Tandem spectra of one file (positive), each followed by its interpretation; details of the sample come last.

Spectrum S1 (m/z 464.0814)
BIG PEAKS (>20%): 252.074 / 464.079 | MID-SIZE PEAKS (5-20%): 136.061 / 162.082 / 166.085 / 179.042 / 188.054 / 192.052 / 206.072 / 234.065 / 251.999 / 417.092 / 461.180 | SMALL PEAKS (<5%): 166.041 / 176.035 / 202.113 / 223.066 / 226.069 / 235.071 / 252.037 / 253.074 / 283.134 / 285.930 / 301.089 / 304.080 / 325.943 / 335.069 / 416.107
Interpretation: N(6)-(1,2-dicarboxyethyl)-AMP, O=C(O)CC(Nc1ncnc2c1ncn2C1OC(COP(=O)(O)O)C(O)C1O)C(=O)O; C14H18N5O11P, [M+H]+. No standard was run. tR 0.8 min.
Possible structures for C14H18N5O11P [M+H]+ (probability): 0.93 N(6)-(1,2-dicarboxyethyl)-AMP, O=C(O)CC(Nc1ncnc2c1ncn2C1OC(COP(=O)(O)O)C(O)C1O)C(=O)O | 0.07 none of these

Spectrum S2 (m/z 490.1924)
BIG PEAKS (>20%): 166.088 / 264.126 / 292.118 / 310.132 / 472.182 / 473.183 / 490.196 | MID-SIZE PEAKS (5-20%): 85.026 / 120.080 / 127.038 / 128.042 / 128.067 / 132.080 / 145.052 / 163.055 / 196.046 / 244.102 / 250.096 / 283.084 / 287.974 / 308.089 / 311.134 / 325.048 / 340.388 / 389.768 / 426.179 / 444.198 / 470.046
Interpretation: C21H32NO12+; most likely C21H31NO12 as [M+H]+. No structure assigned. tR 0.8 min.
Annotated peaks: 490.196: C21H32NO12+ precursor | 472.182: C21H30NO11+ loss of H2O | 426.179: C20H28NO9+ loss of CH2O2 + H2O | 292.118: C15H18NO5+ | 283.084: C13H15O7+ | 244.102: C7H18NO8+ | 196.046: C5H10NO7+ | 163.055: C13H7+ | 132.080: C9H10N+ | 120.080: C8H10N+
Possible structures for C21H31NO12 [M+H]+ (probability): 0.30 O=C(O)C(Cc1ccccc1)NCC1(O)OCC(O)C(OC2OC(CO)C(O)C(O)C2O)C1O | 0.05 O=C(O)C(Cc1ccccc1)NCC1(O)OC(CO)C(OC2OC(CO)C(O)C(O)C2O)C1O (in silico) | 0.65 none of these

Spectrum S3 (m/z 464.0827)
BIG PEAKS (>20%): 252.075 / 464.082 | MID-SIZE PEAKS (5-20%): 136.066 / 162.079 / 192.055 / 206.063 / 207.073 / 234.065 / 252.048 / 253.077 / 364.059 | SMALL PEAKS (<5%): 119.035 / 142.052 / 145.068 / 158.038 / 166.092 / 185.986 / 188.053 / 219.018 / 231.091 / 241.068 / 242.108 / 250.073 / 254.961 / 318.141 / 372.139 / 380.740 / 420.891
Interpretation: N(6)-(1,2-dicarboxyethyl)-AMP, O=C(O)CC(Nc1ncnc2c1ncn2C1OC(COP(=O)(O)O)C(O)C1O)C(=O)O; C14H18N5O11P, [M+H]+. No standard was run. tR 0.8 min.
Annotated peaks: 464.082: C14H19N5O11P+ precursor | 231.091: C9H16N2O3P+ | 207.073: C5H11N4O5+
Possible structures for C14H18N5O11P [M+H]+ (probability): 0.97 N(6)-(1,2-dicarboxyethyl)-AMP, O=C(O)CC(Nc1ncnc2c1ncn2C1OC(COP(=O)(O)O)C(O)C1O)C(=O)O | 0.03 none of these

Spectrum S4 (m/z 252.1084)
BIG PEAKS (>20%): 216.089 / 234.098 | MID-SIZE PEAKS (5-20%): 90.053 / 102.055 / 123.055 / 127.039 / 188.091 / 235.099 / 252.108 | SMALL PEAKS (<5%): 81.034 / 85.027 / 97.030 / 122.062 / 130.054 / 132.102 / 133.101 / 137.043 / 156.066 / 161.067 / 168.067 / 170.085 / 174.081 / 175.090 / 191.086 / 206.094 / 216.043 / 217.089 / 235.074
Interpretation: Composition C9H18NO7+; not identified further. tR 0.4 min.
Annotated peaks: 252.108: C9H18NO7+ precursor | 234.098: C9H16NO6+ loss of H2O | 216.089: C9H14NO5+ loss of 2 H2O | 188.091: C8H14NO4+ loss of CH2O2 + H2O | 127.039: C6H7O3+ | 102.055: C4H8NO2+

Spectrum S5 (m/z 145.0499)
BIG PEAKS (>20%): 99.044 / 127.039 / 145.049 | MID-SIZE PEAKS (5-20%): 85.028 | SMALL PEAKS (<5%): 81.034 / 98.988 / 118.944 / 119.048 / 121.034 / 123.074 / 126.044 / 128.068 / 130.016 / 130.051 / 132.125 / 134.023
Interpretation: Composition C6H9O4+; not identified further. tR 0.5 min.
Annotated peaks: 145.049: C6H9O4+ precursor | 127.039: C6H7O3+ loss of H2O | 99.044: C5H7O2+ loss of CH2O2 | 85.028: C4H5O2+ loss of C2H4O2 | 81.034: C5H5O+ loss of CH2O2 + H2O

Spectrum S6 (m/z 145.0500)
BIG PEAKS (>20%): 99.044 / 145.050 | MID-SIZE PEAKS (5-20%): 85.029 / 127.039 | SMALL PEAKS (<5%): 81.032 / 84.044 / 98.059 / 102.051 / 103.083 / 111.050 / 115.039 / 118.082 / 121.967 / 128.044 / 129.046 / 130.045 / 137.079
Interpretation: Composition C6H9O4+; not identified further. tR 0.5 min.
Annotated peaks: 145.050: C6H9O4+ precursor | 127.039: C6H7O3+ loss of H2O | 99.044: C5H7O2+ loss of CH2O2 | 85.029: C4H5O2+ loss of C2H4O2 | 81.032: C5H5O+ loss of CH2O2 + H2O

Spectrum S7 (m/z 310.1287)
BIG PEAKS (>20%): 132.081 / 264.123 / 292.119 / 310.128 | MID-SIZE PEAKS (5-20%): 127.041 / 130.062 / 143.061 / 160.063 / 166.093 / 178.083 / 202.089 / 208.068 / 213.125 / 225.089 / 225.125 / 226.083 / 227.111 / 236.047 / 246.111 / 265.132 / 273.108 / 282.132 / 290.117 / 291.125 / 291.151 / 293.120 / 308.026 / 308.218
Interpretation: Composition C15H20NO6+; not identified further. tR 0.6 min.
Annotated peaks: 310.128: C15H20NO6+ precursor | 292.119: C15H18NO5+ loss of H2O | 282.132: C14H20NO5+ loss of CO | 264.123: C14H18NO4+ loss of CH2O2 | 246.111: C14H16NO3+ loss of CH2O2 + H2O | 132.081: C9H10N+

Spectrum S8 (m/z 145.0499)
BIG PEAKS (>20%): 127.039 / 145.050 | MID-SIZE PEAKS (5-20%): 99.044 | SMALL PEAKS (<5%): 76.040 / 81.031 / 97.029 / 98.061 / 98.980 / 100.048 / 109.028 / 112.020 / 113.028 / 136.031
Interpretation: Composition C6H9O4+; not identified further. tR 0.6 min.
Annotated peaks: 145.050: C6H9O4+ precursor | 127.039: C6H7O3+ loss of H2O | 109.028: C6H5O2+ loss of 2 H2O | 99.044: C5H7O2+ loss of CH2O2 | 97.029: C5H5O2+ loss of CH4O2

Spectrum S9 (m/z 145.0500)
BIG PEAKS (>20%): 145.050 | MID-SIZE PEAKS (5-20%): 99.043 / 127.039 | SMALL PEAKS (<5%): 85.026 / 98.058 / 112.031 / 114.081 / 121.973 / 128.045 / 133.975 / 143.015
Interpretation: Composition C6H9O4+; not identified further. tR 0.7 min.
Annotated peaks: 145.050: C6H9O4+ precursor | 127.039: C6H7O3+ loss of H2O | 99.043: C5H7O2+ loss of CH2O2

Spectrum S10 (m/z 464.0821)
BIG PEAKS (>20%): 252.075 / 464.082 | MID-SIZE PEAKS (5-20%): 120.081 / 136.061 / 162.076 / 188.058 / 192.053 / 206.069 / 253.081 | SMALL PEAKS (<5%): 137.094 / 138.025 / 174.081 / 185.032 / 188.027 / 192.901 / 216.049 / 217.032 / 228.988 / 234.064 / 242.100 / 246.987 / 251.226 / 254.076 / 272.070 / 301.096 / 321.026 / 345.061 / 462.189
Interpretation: Formula C14H18N5O11P, ion [M+H]+. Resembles 2-[[9-[(2S,3S,4R,5R)-3,4-dihydroxy-5-(phosphonooxymethyl)oxolan-2-yl]purin-6-yl]amino]butanedioic acid (O=C(O)CC(Nc1ncnc2c1ncn2C1OC(COP(=O)(O)O)C(O)C1O)C(=O)O) but not peak for peak; possibly an isomer. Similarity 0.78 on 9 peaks. tR 0.8 min.
Annotated peaks: 464.082: C14H19N5O11P+ precursor | 254.076: C10H12N3O5+

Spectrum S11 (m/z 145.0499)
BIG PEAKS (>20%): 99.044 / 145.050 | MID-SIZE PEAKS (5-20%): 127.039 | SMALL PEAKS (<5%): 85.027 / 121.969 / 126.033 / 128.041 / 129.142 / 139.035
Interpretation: Composition C6H9O4+; not identified further. tR 0.7 min.
Annotated peaks: 145.050: C6H9O4+ precursor | 127.039: C6H7O3+ loss of H2O | 99.044: C5H7O2+ loss of CH2O2 | 85.027: C4H5O2+ loss of C2H4O2

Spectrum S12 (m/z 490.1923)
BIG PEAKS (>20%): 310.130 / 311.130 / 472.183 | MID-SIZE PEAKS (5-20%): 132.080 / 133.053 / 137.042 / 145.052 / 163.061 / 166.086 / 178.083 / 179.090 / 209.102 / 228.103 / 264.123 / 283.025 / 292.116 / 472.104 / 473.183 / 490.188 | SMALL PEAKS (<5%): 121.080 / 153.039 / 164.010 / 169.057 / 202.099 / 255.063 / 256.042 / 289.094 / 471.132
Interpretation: C21H32NO12+; most likely C21H31NO12 as [M+H]+. No structure assigned. tR 0.8 min.
Annotated peaks: 490.188: C21H32NO12+ precursor | 472.183: C21H30NO11+ loss of H2O | 311.130: C19H19O4+ | 310.130: C15H20NO6+ | 289.094: C12H17O8+ | 264.123: C14H18NO4+ | 228.103: C14H14NO2+ | 209.102: C8H17O6+ | 166.086: C9H12NO2+ | 163.061: C6H11O5+ | 153.039: C4H9O6+ | 132.080: C9H10N+
Possible structures for C21H31NO12 [M+H]+ (probability): 0.30 O=C(O)C(Cc1ccccc1)NCC1(O)OCC(O)C(OC2OC(CO)C(O)C(O)C2O)C1O | 0.05 O=C(O)C(Cc1ccccc1)NCC1(O)OC(CO)C(OC2OC(CO)C(O)C(O)C2O)C1O (in silico) | 0.65 none of these

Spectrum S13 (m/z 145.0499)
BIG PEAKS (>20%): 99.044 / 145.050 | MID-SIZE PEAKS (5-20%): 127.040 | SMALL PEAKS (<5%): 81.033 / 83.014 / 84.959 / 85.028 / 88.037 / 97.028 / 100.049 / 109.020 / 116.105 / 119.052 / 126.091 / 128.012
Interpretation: Composition C6H9O4+; not identified further. tR 0.5 min.
Annotated peaks: 145.050: C6H9O4+ precursor | 127.040: C6H7O3+ loss of H2O | 99.044: C5H7O2+ loss of CH2O2 | 97.028: C5H5O2+ loss of CH4O2 | 85.028: C4H5O2+ loss of C2H4O2 | 83.014: C4H3O2+ loss of C2H6O2 | 81.033: C5H5O+ loss of CH2O2 + H2O

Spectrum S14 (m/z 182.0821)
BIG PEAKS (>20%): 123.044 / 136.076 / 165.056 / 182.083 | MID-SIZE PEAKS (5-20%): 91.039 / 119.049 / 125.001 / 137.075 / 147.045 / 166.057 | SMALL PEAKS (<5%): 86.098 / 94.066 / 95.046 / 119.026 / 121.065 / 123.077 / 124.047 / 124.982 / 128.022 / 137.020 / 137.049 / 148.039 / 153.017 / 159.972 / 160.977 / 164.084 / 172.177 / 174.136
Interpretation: Putatively Tyrosine (C9H11NO3, [M+H]+): NC(Cc1ccc(O)cc1)C(=O)O. (Organic acids and derivatives > Carboxylic acids and derivatives). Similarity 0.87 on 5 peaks. tR 0.4 min.
Annotated peaks: 182.083: C9H12NO3+ precursor | 165.056: C9H9O3+ loss of NH3 | 147.045: C9H7O2+ loss of H2O + NH3 | 136.076: C8H10NO+ loss of CH2O2 | 123.044: C7H7O2+ loss of C2H5NO | 119.049: C8H7O+ loss of CH5NO2

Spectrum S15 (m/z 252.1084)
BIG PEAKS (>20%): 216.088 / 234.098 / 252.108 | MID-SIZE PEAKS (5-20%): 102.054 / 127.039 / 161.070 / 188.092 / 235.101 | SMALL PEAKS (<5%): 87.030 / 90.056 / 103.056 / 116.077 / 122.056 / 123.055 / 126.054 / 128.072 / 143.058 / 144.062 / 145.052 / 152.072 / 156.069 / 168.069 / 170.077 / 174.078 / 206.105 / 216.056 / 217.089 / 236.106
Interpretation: Composition C9H18NO7+; not identified further. Likely class: Carboxylic acids and derivatives. tR 0.3 min.
Annotated peaks: 252.108: C9H18NO7+ precursor | 234.098: C9H16NO6+ loss of H2O | 216.088: C9H14NO5+ loss of 2 H2O | 188.092: C8H14NO4+ loss of CH2O2 + H2O | 127.039: C6H7O3+ | 102.054: C4H8NO2+

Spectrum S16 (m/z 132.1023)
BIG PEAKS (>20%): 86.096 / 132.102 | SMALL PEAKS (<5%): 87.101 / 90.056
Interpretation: C6H14NO2+; most likely C6H13NO2 as [M+H]+. No structure assigned. tR 0.3 min.
Annotated peaks: 132.102: C6H14NO2+ precursor | 90.056: C3H8NO2+ loss of C3H6 | 86.096: C5H12N+ loss of CH2O2
Possible structures for C6H13NO2 [M+H]+ (probability): 0.10 2-(propylamino)propanoic acid, CCCNC(C)C(=O)O | 0.09 Leucine, CC(C)CC(N)C(=O)O | 0.81 none of these

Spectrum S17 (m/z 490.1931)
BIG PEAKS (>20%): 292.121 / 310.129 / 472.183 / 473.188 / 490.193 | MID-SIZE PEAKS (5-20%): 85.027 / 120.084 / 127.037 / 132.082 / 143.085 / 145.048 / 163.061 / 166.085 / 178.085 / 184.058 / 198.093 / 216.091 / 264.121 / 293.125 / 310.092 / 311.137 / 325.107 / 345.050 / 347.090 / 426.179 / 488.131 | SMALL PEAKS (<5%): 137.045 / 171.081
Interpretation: C21H32NO12+; most likely C21H31NO12 as [M+H]+. No structure assigned. tR 0.7 min.
Annotated peaks: 490.193: C21H32NO12+ precursor | 472.183: C21H30NO11+ loss of H2O | 426.179: C20H28NO9+ loss of CH2O2 + H2O | 325.107: C19H17O5+ | 310.129: C15H20NO6+ | 310.092: C14H16NO7+ | 293.125: C12H21O8+ | 292.121: C15H18NO5+ | 198.093: C13H12NO+ | 178.085: C10H12NO2+ | 171.081: C12H11O+ | 163.061: C6H11O5+ | 143.085: C11H11+ | 137.045: C4H9O5+ | 132.082: C9H10N+ | 85.027: C4H5O2+
Possible structures for C21H31NO12 [M+H]+ (probability): 0.30 O=C(O)C(Cc1ccccc1)NCC1(O)OCC(O)C(OC2OC(CO)C(O)C(O)C2O)C1O | 0.05 O=C(O)C(Cc1ccccc1)NCC1(O)OC(CO)C(OC2OC(CO)C(O)C(O)C2O)C1O (in silico) | 0.65 none of these

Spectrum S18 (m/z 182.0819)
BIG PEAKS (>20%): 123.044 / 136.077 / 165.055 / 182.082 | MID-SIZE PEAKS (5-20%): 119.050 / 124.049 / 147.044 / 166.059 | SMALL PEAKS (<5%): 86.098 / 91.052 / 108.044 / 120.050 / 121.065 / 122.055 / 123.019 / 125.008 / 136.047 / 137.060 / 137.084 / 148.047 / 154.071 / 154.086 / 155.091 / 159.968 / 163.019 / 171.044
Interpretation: C9H11NO3, seen as [M+H]+. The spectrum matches Tyrosine, OC(=O)C(N)Cc1ccc(O)cc1 (MSI level 2). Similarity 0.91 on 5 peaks. tR 0.5 min.
Annotated peaks: 182.082: C9H12NO3+ precursor | 165.055: C9H9O3+ loss of NH3 | 147.044: C9H7O2+ loss of H2O + NH3 | 136.077: C8H10NO+ loss of CH2O2 | 123.044: C7H7O2+ loss of C2H5NO | 119.050: C8H7O+ loss of CH5NO2

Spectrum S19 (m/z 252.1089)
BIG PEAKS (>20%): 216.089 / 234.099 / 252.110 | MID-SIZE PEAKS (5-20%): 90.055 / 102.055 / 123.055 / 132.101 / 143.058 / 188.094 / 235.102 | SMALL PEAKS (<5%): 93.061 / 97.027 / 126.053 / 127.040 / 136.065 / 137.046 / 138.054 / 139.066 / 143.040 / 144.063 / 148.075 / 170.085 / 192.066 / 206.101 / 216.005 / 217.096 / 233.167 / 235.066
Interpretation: C9H18NO7+; most likely C9H17NO7 as [M+H]+. No structure assigned. tR 0.4 min.
Annotated peaks: 252.110: C9H18NO7+ precursor | 234.099: C9H16NO6+ loss of H2O | 216.089: C9H14NO5+ loss of 2 H2O | 132.101: C6H14NO2+ | 102.055: C4H8NO2+ | 90.055: C3H8NO2+
Possible structures for C9H17NO7 [M+H]+ (probability): 0.21 N-(1-Deoxy-1-fructosyl)alanine, CC(NCC1(O)OC(CO)C(O)C1O)C(=O)O | 0.16 N-(1-deoxy-fructopyranos-1-yl)-alanine betaine, CC(NCC1(O)OCC(O)C(O)C1O)C(=O)O | 0.14 CC(NC(C=O)C(O)C(O)C(O)CO)C(=O)O | 0.04 CC(NCC(=O)C(O)C(O)C(O)CO)C(=O)O | 0.45 none of these

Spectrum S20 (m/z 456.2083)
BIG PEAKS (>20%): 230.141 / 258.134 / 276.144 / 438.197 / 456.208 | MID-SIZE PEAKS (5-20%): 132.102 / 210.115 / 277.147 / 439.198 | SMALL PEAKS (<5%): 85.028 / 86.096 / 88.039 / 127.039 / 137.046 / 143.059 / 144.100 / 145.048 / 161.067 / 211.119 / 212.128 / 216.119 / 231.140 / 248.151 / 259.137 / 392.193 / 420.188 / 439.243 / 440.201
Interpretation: C18H34NO12+; most likely C18H33NO12 as [M+H]+. No structure assigned. tR 0.5 min.
Annotated peaks: 456.208: C18H34NO12+ precursor | 438.197: C18H32NO11+ loss of H2O | 420.188: C18H30NO10+ loss of 2 H2O | 392.193: C17H30NO9+ loss of CH2O2 + H2O | 276.144: C12H22NO6+ | 258.134: C12H20NO5+ | 248.151: C11H22NO5+ | 212.128: C11H18NO3+ | 132.102: C6H14NO2+ | 88.039: C3H6NO2+
Possible structures for C18H33NO12 [M+H]+ (probability): 0.30 CC(C)CC(NCC1(O)OCC(O)C(OC2OC(CO)C(O)C(O)C2O)C1O)C(=O)O | 0.20 CC(C)CC(NCC1(O)OC(CO)C(OC2OC(CO)C(O)C(O)C2O)C1O)C(=O)O | 0.50 none of these

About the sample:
Source: Mus musculus
Mass spectrometer: Bruker impact HD (Q-TOF)
Preparation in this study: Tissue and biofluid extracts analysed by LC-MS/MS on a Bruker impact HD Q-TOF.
Run details: material: maternal liver; treatment: poly(I:C) (maternal immune stimulation); time: embryonic day 17.5
Study: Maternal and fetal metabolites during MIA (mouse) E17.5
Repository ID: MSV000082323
